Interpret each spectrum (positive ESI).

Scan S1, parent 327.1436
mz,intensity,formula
217.0864,100,C13H13O3+
295.1174,89,C15H19O6+
235.0969,74,C13H15O4+
249.1122,71,C14H17O4+
189.0909,63,C12H13O2+
267.1220,57,C14H19O5+
245.0808,56,C14H13O4+
277.1066,52,C15H17O5+
253.1061,50,
207.1010,47,C12H15O3+
231.1018,43,C14H15O3+
203.1063,43,C13H15O2+
199.0764,39,C13H11O2+
175.0756,38,C11H11O2+
171.0809,38,C12H11O+
281.1371,36,
161.0963,35,C11H13O+
221.1173,35,C13H17O3+
309.1331,34,C16H21O6+
147.0805,34,C10H11O+
205.0856,32,C12H13O3+
119.0857,30,C9H11+
Likely formula C16H22O7 ([M+H]+, ion C16H23O7+). Retention 6.3 min.

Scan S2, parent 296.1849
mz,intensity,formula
296.1849,100,precursor
236.1647,95,C14H22NO2+
176.1434,35,C12H18N+
88.0395,27,C3H6NO2+
207.1017,23,C12H15O3+
80.0497,22,C5H6N+
140.0707,18,C7H10NO2+
147.1167,15,C11H15+
159.1169,12,C12H15+
204.1379,9,C13H18NO+
121.1009,9,C9H13+
133.1011,9,C10H13+
264.1246,8,
166.0863,8,C9H12NO2+
145.1008,8,C11H13+
162.1275,8,C11H16N+
119.0851,7,C9H11+
236.1275,7,C13H18NO3+
102.0549,7,C4H8NO2+
93.0697,7,C7H9+
222.1135,6,C12H16NO3+
107.0855,6,C8H11+
Tentative composition C16H26NO4+. Retention 6.3 min.

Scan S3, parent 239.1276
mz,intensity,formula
125.0962,100,C8H13O+
137.0962,91,C9H13O+
85.0285,78,C4H5O2+
221.1174,72,C13H17O3+
179.1068,69,C11H15O2+
239.1274,55,precursor
107.0856,45,C8H11+
161.0962,44,C11H13O+
95.0855,43,C7H11+
163.0755,40,C10H11O2+
139.0753,37,C8H11O2+
97.0648,31,C6H9O+
197.1171,30,C11H17O3+
203.1068,29,C13H15O2+
121.0649,27,C8H9O+
153.0911,22,C9H13O2+
155.1067,22,C9H15O2+
113.0962,17,C7H13O+
109.0648,16,C7H9O+
181.0860,16,C10H13O3+
83.0493,16,C5H7O+
193.1226,16,C12H17O2+
Likely formula C13H18O4 ([M+H]+, ion C13H19O4+). Retention 6.3 min.

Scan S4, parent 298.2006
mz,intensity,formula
81.0701,100,C6H9+
162.0763,46,C6H12NO4+
95.0856,28,C7H11+
116.0707,25,C5H10NO2+
130.0500,21,C5H8NO3+
84.0445,16,C4H6NO+
281.1379,13,
137.1326,9,C10H17+
145.0497,5,C6H9O4+
263.1277,5,
79.0545,4,C6H7+
217.1228,4,C14H17O2+
235.1328,2,
Likely formula C16H27NO4 ([M+H]+, ion C16H28NO4+). Class: Carboxylic acids and derivatives. Retention 6.3 min.
Ranked candidates for C16H27NO4 [M+H]+: 0.16 COC(=O)CCC(NCC=C(C)CCC=C(C)C)C(=O)O (in silico); 0.84 other

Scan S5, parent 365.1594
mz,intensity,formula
365.1588,100,precursor
301.1429,45,C18H21O4+
347.1489,45,C19H23O6+
287.1274,38,C17H19O4+
319.1541,33,C18H23O5+
347.1863,31,
241.1221,29,C16H17O2+
301.1794,29,
259.1323,28,C16H19O3+
329.1372,28,
203.1060,27,C13H15O2+
157.1012,26,C12H13+
329.1747,26,
213.1273,25,C15H17O+
305.1383,25,C17H21O5+
227.1069,24,C15H15O2+
185.0963,22,C13H13O+
173.0962,22,C12H13O+
171.1168,21,C13H15+
187.1120,21,C13H15O+
145.1010,21,C11H13+
199.1119,21,C14H15O+
Composition C19H25O7+; not identified further. Retention 6.3 min.

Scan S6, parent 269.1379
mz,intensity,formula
237.1122,100,C13H17O4+
177.0910,95,C11H13O2+
205.0860,79,C12H13O3+
191.1066,69,C12H15O2+
209.1172,50,C12H17O3+
159.0805,24,C11H11O+
131.0856,20,C10H11+
149.0962,19,C10H13O+
117.0698,12,C9H9+
163.0755,12,C10H11O2+
269.1357,11,precursor
161.0964,11,C11H13O+
135.0805,11,C9H11O+
219.1015,11,C13H15O3+
175.1120,10,C12H15O+
119.0855,7,C9H11+
107.0855,7,C8H11+
187.0752,6,C12H11O2+
133.1013,6,C10H13+
251.1264,5,
121.1011,5,C9H13+
138.0373,5,
Likely formula C14H20O5 ([M+H]+, ion C14H21O5+). Retention 6.3 min.

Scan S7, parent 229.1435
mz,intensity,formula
111.0805,100,C7H11O+
171.1017,96,C9H15O3+
139.0754,80,C8H11O2+
155.1068,69,C9H15O2+
161.0963,64,C11H13O+
137.0962,38,C9H13O+
119.0856,37,C9H11+
83.0857,35,C6H11+
179.1068,33,C11H15O2+
133.1013,33,C10H13+
93.0700,28,C7H9+
143.1068,26,C8H15O2+
97.0649,23,C6H9O+
113.0961,22,C7H13O+
121.0648,21,C8H9O+
95.0856,15,C7H11+
109.1012,13,C8H13+
153.0912,12,C9H13O2+
151.1118,8,C10H15O+
143.0860,7,C11H11+
109.0650,4,
157.0864,4,
Likely formula C12H20O4 ([M+H]+, ion C12H21O4+). Retention 6.4 min.

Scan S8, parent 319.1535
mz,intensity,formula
319.1526,100,precursor
273.1487,18,C17H21O3+
301.1444,18,C18H21O4+
171.1163,14,C13H15+
120.0444,14,
157.1012,13,C12H13+
301.1172,13,
259.1324,12,C16H19O3+
199.1120,11,C14H15O+
255.1383,11,C17H19O2+
185.1328,11,C14H17+
227.1437,11,C16H19O+
301.1802,11,
213.1271,10,C15H17O+
185.0957,10,C13H13O+
241.1217,10,C16H17O2+
231.1385,10,C15H19O2+
119.0858,9,C9H11+
209.1327,9,C16H17+
217.1224,8,C14H17O2+
245.1538,8,C16H21O2+
145.1016,8,C11H13+
Composition C18H23O5+; not identified further. Retention 6.4 min.

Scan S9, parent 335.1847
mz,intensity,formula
317.1747,100,C19H25O4+
335.1852,76,precursor
289.1434,53,C17H21O4+
229.1224,49,C15H17O2+
317.1383,48,
271.1676,43,
135.1168,42,C10H15+
243.1381,36,C16H19O2+
271.1347,35,
289.1793,29,C18H25O3+
201.1276,28,C14H17O+
257.1180,28,C16H17O3+
171.1172,28,C13H15+
187.1121,28,C13H15O+
159.1169,27,C12H15+
299.1636,27,C19H23O3+
133.1010,26,C10H13+
173.1329,26,C13H17+
185.1324,25,C14H17+
173.0961,25,C12H13O+
157.1012,23,C12H13+
215.1075,23,C14H15O2+
Composition C19H27O5+; not identified further. Retention 6.5 min.

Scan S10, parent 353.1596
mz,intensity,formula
353.1598,100,precursor
335.1483,53,C18H23O6+
215.1074,49,C14H15O2+
275.1276,42,C16H19O4+
229.1227,39,C15H17O2+
173.0962,38,C12H13O+
289.1433,38,C17H21O4+
187.1118,37,C13H15O+
243.1376,36,C16H19O2+
233.1170,35,C14H17O3+
317.1379,32,C18H21O5+
307.1541,31,C17H23O5+
247.1332,30,C15H19O3+
189.0906,30,C12H13O2+
163.0759,28,C10H11O2+
257.1171,28,C16H17O3+
201.1278,28,C14H17O+
293.1391,27,C16H21O5+
271.1343,26,
317.1746,25,
159.0809,25,C11H11O+
145.1013,24,C11H13+
Likely formula C18H24O7 ([M+H]+, ion C18H25O7+). Retention 6.5 min.

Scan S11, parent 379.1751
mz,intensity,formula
379.1754,100,precursor
361.1651,69,C20H25O6+
315.1588,62,C19H23O4+
255.1379,45,C17H19O2+
301.1441,44,C18H21O4+
241.1223,42,C16H17O2+
333.1698,42,C19H25O5+
343.1543,41,C20H23O5+
287.1290,38,C17H19O4+
273.1465,38,
347.1507,33,
273.1163,32,
283.1334,32,C18H19O3+
171.1171,31,C13H15+
227.1066,29,C15H15O2+
319.1548,28,C18H23O5+
173.0964,28,C12H13O+
199.1114,27,C14H15O+
297.1480,27,C19H21O3+
157.1017,26,C12H13+
269.1537,26,C18H21O2+
197.0964,26,C14H13O+
Composition C20H27O7+; not identified further. Retention 6.5 min.

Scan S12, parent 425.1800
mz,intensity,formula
301.1434,100,C18H21O4+
241.1239,91,
329.1382,84,C19H21O5+
287.1278,80,C17H19O4+
389.1564,75,
315.1232,68,C18H19O5+
269.1172,68,
215.1076,68,C14H15O2+
283.1339,66,C18H19O3+
347.1500,66,C19H23O6+
375.1451,66,C20H23O7+
227.1070,65,C15H15O2+
297.1476,57,
311.1276,55,C19H19O4+
199.1118,54,C14H15O+
245.1167,53,C15H17O3+
109.0650,51,C7H9O+
301.1072,50,
243.1381,49,C16H19O2+
273.1123,49,C16H17O4+
319.1552,48,C18H23O5+
187.1120,48,C13H15O+
Likely formula C21H28O9 ([M+H]+, ion C21H29O9+). Retention 6.5 min.

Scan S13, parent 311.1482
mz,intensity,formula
265.1434,100,C15H21O4+
233.1172,89,C14H17O3+
205.1224,54,C13H17O2+
311.1479,50,precursor
191.1067,31,C12H15O2+
251.1272,27,C14H19O4+
215.1065,24,C14H15O2+
187.1123,23,C13H15O+
293.1357,23,
159.1172,22,C12H15+
247.1328,22,C15H19O3+
173.0964,20,C12H13O+
83.0492,19,C5H7O+
205.0863,19,C12H13O3+
279.1224,19,C15H19O5+
261.1117,18,C15H17O4+
149.0962,18,C10H13O+
145.1011,17,C11H13+
119.0857,17,C9H11+
219.0999,17,
177.0915,17,C11H13O2+
133.1009,16,C10H13+
Likely formula C16H22O6 ([M+H]+, ion C16H23O6+). Retention 6.5 min.

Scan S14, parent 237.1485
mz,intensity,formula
237.1485,100,precursor
159.1169,24,C12H15+
181.0859,15,C10H13O3+
219.1380,9,C14H19O2+
177.1274,8,C12H17O+
163.0754,8,C10H11O2+
137.0597,5,C8H9O2+
135.0804,5,C9H11O+
121.0648,5,C8H9O+
109.0647,5,C7H9O+
131.0857,4,C10H11+
139.0753,4,C8H11O2+
93.0699,3,C7H9+
151.0753,3,C9H11O2+
161.0960,3,C11H13O+
173.1325,3,C13H17+
107.0854,3,C8H11+
119.0857,3,C9H11+
99.0441,3,C5H7O2+
85.0284,2,C4H5O2+
133.1012,2,C10H13+
201.1271,2,C14H17O+
Likely formula C14H20O3 ([M+H]+, ion C14H21O3+). Retention 6.5 min.

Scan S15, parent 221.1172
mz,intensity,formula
161.0963,100,C11H13O+
165.0547,58,C9H9O3+
203.1067,50,C13H15O2+
85.0285,38,C4H5O2+
137.0961,25,C9H13O+
221.1171,18,precursor
163.0754,16,C10H11O2+
83.0493,13,C5H7O+
133.1012,4,
137.0601,3,
146.0725,3,
175.1119,2,
105.0700,2,
Composition C13H17O3+; not identified further. Retention 6.5 min.

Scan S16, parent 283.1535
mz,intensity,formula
181.0861,100,C10H13O3+
223.1331,88,C13H19O3+
265.1430,66,C15H21O4+
107.0856,53,C8H11+
225.1124,46,C12H17O4+
113.0597,42,C6H9O2+
205.1225,41,C13H17O2+
207.1018,39,C12H15O3+
125.0963,35,C8H13O+
181.1223,35,C11H17O2+
283.1520,30,precursor
111.0806,28,C7H11O+
177.0916,26,C11H13O2+
123.0804,24,C8H11O+
135.1168,23,C10H15+
163.1114,22,C11H15O+
177.1276,21,C12H17O+
219.1377,21,C14H19O2+
119.0855,20,C9H11+
247.1328,19,C15H19O3+
129.0547,19,C6H9O3+
111.0442,19,C6H7O2+
Composition C15H23O5+; not identified further. Retention 6.5 min.

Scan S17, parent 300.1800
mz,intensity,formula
283.1537,100,C15H23O5+
265.1433,40,C15H21O4+
223.1331,34,C13H19O3+
225.1122,24,C12H17O4+
181.0860,24,C10H13O3+
155.1068,23,C9H15O2+
107.0857,11,C8H11+
181.1223,10,C11H17O2+
113.0596,9,C6H9O2+
205.1233,8,C13H17O2+
207.1020,7,C12H15O3+
113.0963,7,C7H13O+
247.1332,7,C15H19O3+
153.0913,7,C9H13O2+
123.0806,5,C8H11O+
125.0962,5,C8H13O+
165.0909,5,C10H13O2+
121.1012,5,C9H13+
111.0805,4,C7H11O+
97.0647,4,C6H9O+
163.1115,4,C11H15O+
195.1382,4,
Likely formula C15H22O5 ([M+NH4]+, ion C15H26NO5+). Retention 6.5 min.

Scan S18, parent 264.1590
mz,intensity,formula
247.1328,100,C15H19O3+
109.0285,89,C6H5O2+
264.1593,18,precursor
191.0703,4,
163.0753,3,
222.1491,3,
192.1020,3,
Composition C15H22NO3+; not identified further. Retention 6.6 min.

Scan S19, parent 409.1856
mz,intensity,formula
285.1479,100,C18H21O3+
409.1881,98,precursor
345.1701,95,C20H25O5+
391.1781,94,
331.1543,89,C19H23O5+
373.1656,86,C21H25O6+
313.1425,77,C19H21O4+
359.1497,77,C20H23O6+
317.1385,75,C18H21O5+
285.1117,71,
229.1224,65,C15H17O2+
199.1121,65,C14H15O+
171.1166,64,C13H15+
239.1071,64,
303.1230,63,C17H19O5+
211.1121,61,C15H15O+
203.1065,60,C13H15O2+
377.1229,59,
299.1281,59,C18H19O4+
227.1071,58,C15H15O2+
215.1066,58,C14H15O2+
187.1113,57,C13H15O+
Likely formula C21H28O8 ([M+H]+, ion C21H29O8+). Retention 6.6 min.

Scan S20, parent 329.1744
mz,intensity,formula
329.1745,100,precursor
269.1542,51,C18H21O2+
273.1127,29,C16H17O4+
311.1635,23,C20H23O3+
159.1168,20,C12H15+
149.0598,13,C9H9O2+
203.1068,11,C13H15O2+
267.1136,11,
177.0548,11,C10H9O3+
227.1071,10,C15H15O2+
213.0911,8,C14H13O2+
163.0755,8,C10H11O2+
293.0915,8,
255.1015,8,C16H15O3+
171.1168,7,C13H15+
185.0965,7,C13H13O+
109.0649,7,C7H9O+
283.1679,7,
149.0960,7,C10H13O+
119.0857,7,C9H11+
131.0856,7,C10H11+
159.0807,6,C11H11O+
Composition C20H25O4+; not identified further. Retention 6.7 min.

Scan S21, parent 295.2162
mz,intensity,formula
295.2165,100,precursor
148.1122,18,C10H14N+
117.0699,11,C9H9+
91.0543,10,C7H7+
202.1461,5,C13H18N2+•
203.1560,3,
277.1434,3,
217.1224,3,
249.1487,3,
231.1377,2,
175.1120,2,
175.0760,2,
235.1325,2,
134.0966,2,C9H12N+
259.1328,2,
189.1269,2,
119.0855,2,C9H11+
203.1072,2,
235.0962,2,
171.1167,2,C13H15+
107.0856,2,C8H11+
133.1011,1,C10H13+
Composition C20H27N2+; not identified further. Retention 6.7 min.

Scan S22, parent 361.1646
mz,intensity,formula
361.1641,100,precursor
343.1545,30,C20H23O5+
315.1585,24,C19H23O4+
255.1382,20,C17H19O2+
297.1486,17,C19H21O3+
283.1327,16,C18H19O3+
301.1447,14,C18H21O4+
269.1535,14,C18H21O2+
241.1229,13,C16H17O2+
343.1907,13,
187.1120,12,C13H15O+
171.1175,12,C13H15+
81.0701,11,C6H9+
325.1435,11,C20H21O4+
159.1169,10,C12H15+
173.0964,10,C12H13O+
183.1171,9,C14H15+
169.1017,9,C13H13+
123.0804,9,C8H11O+
199.1118,9,C14H15O+
213.0920,9,C14H13O2+
227.1067,9,C15H15O2+
Composition C20H25O6+; not identified further. Retention 6.7 min.

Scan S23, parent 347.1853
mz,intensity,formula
329.1747,100,C20H25O4+
347.1856,95,precursor
201.1274,93,C14H17O+
229.1224,73,C15H17O2+
283.1691,64,C19H23O2+
269.1537,60,C18H21O2+
241.1590,60,C17H21O+
173.1324,57,C13H17+
287.1640,45,C18H23O3+
301.1432,44,C18H21O4+
199.1124,44,C14H15O+
187.1119,43,C13H15O+
227.1071,42,C15H15O2+
185.1324,42,C14H17+
161.0963,40,C11H13O+
301.1797,39,C19H25O3+
119.0858,36,C9H11+
287.1279,36,C17H19O4+
171.1174,36,C13H15+
311.1635,35,C20H23O3+
241.1225,34,C16H17O2+
255.1375,31,C17H19O2+
Composition C20H27O5+; not identified further. Retention 6.7 min.

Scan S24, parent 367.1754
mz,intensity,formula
367.1753,100,precursor
289.1434,97,C17H21O4+
349.1642,85,C19H25O6+
303.1581,81,
243.1385,81,C16H19O2+
331.1533,73,C19H23O5+
119.0855,65,C9H11+
215.1078,63,
321.1702,62,C18H25O5+
201.0911,61,C13H13O2+
317.1385,59,C18H21O5+
173.0962,58,C12H13O+
271.1330,58,C17H19O3+
189.0911,56,C12H13O2+
187.1109,54,C13H15O+
229.1220,54,C15H17O2+
201.1276,51,C14H17O+
261.1481,49,C16H21O3+
109.0651,49,C7H9O+
229.0856,48,
257.1534,48,C17H21O2+
171.1167,47,C13H15+
Likely formula C19H26O7 ([M+H]+, ion C19H27O7+). Retention 6.7 min.

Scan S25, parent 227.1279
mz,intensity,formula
85.0285,100,C4H5O2+
149.0963,87,C10H13O+
177.0912,51,C11H13O2+
111.0805,49,C7H11O+
135.0804,46,C9H11O+
109.0649,46,C7H9O+
195.1016,44,C11H15O3+
169.0862,34,C9H13O3+
141.0910,32,
153.0911,31,C9H13O2+
137.0598,26,C8H9O2+
167.1068,25,C10H15O2+
107.0857,20,C8H11+
227.1260,20,precursor
155.0705,18,
143.1066,17,
151.0757,17,C9H11O2+
81.0699,14,C6H9+
131.0856,12,C10H11+
121.1013,12,C9H13+
83.0856,12,C6H11+
163.0757,11,
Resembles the [M+H]+ spectrum of Methyl jasmonate (CCC=CCC1C(=O)CCC1CC(=O)OC, m/z 225.1485); the precursor differs by +O -CH2. Ion C12H19O4+, neutral C12H18O4. The scaffold is a hypothesis. Retention 6.8 min.

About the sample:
Source given for the study: environmental samples
Instrument: Q Exactive
Run details: extract: PPL solid-phase extraction, methanol elution; latitude and longitude as deposited: 34.85 N, 121.57 W; method: C18 reverse phase, positive ESI, Q Exactive; material: seawater dissolved organic matter
Dataset: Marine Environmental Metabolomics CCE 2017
